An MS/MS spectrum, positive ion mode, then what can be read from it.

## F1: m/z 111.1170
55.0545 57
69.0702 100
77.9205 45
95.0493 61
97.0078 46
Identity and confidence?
Ion formula C8H15+; adduct and structure open. tR 13.3 min. Energy setting: 35.
Annotated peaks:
  m/z 69.0702 C5H9+ loss of C3H6
  m/z 55.0545 C4H7+ loss of C4H8

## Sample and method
Organism or sample type: Vibrio cholerae
Acquired on: Thermo Fusion Orbitrap
Strain: N16961 background
Method: rp pos
Material: bacterial cells
Sample: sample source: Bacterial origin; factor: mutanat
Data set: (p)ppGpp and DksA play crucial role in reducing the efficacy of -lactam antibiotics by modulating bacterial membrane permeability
